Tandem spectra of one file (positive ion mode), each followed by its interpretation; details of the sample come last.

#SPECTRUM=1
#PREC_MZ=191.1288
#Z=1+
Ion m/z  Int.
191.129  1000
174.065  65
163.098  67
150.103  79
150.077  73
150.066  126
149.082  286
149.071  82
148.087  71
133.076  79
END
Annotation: Ion formula C10H15N4+; adduct and structure open. Observed at 13.9 min.
Fragment ions: 191.129: C10H15N4+ (precursor); 163.098: C8H11N4+ (C2H4 lost); 150.103: C8H12N3+ (C2H3N lost); 149.082: C7H9N4+ (C3H6 lost); 148.087: C8H10N3+ (C2H5N lost); 133.076: C8H9N2+ (C2H6N2 lost)

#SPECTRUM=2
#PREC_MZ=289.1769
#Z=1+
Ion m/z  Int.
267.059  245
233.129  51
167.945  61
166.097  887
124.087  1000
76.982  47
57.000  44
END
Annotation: Likely formula C14H20N6O ([M+H]+, ion C14H21N6O+). Observed at 5.9 min.
Fragment ions: 166.097: C8H12N3O+; 124.087: C6H10N3+

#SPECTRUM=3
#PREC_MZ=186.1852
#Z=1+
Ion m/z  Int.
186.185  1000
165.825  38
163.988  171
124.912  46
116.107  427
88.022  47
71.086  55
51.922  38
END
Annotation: Likely formula C11H23NO ([M+H]+, ion C11H24NO+). Observed at 2.5 min.
Structure candidates for C11H23NO [M+H]+, most likely first: CCC(C)CNC(=O)C(C)C(C)C (in silico) 13%; 3-methyl-N-(2-methylbutyl)pentanamide, CCC(C)CNC(=O)CC(C)CC 7%; N-[(2S)-2-methylbutyl]hexanamide, CCCCCC(=O)NCC(C)CC 6%; N-pentylhexanamide, CCCCCNC(=O)CCCCC 5%; other 69%
Fragment ions: 186.185: C11H24NO+ (precursor); 116.107: C6H14NO+ (C5H10 lost); 71.086: C5H11+

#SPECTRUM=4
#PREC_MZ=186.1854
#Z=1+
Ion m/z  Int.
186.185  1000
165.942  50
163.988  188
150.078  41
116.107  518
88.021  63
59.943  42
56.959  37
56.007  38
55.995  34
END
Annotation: Likely formula C11H23NO ([M+H]+, ion C11H24NO+). Observed at 10.5 min.
Structure candidates for C11H23NO [M+H]+, most likely first: CCC(C)CNC(=O)C(C)C(C)C (in silico) 13%; 3-methyl-N-(2-methylbutyl)pentanamide, CCC(C)CNC(=O)CC(C)CC 7%; N-[(2S)-2-methylbutyl]hexanamide, CCCCCC(=O)NCC(C)CC 6%; N-pentylhexanamide, CCCCCNC(=O)CCCCC 5%; other 69%
Fragment ions: 186.185: C11H24NO+ (precursor); 116.107: C6H14NO+ (C5H10 lost)

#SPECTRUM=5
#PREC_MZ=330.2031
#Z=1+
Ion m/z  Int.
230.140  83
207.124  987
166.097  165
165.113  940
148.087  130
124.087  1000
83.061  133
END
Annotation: Ion formula C16H24N7O+; adduct and structure open. Another ion of the same compound would help confirm this. Observed at 5.9 min.
Fragment ions: 230.140: C12H16N5+; 207.124: C10H15N4O+; 166.097: C8H12N3O+; 165.113: C8H13N4+; 148.087: C8H10N3+; 124.087: C6H10N3+; 83.061: C4H7N2+

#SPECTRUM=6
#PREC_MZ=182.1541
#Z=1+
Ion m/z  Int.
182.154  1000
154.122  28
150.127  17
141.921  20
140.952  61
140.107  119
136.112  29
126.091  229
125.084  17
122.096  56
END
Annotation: Ion formula C11H20NO+; adduct and structure open. Observed at 10.1 min.
Fragment ions: 182.154: C11H20NO+ (precursor); 154.122: C9H16NO+ (C2H4 lost); 140.107: C8H14NO+ (C3H6 lost); 136.112: C9H14N+ (C2H6O lost); 126.091: C7H12NO+ (C4H8 lost); 122.096: C8H12N+ (C3H8O lost)

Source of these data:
MS platform: Q Exactive
Run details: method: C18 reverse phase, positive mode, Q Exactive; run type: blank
Data set: ONR Primary - Stool
Repository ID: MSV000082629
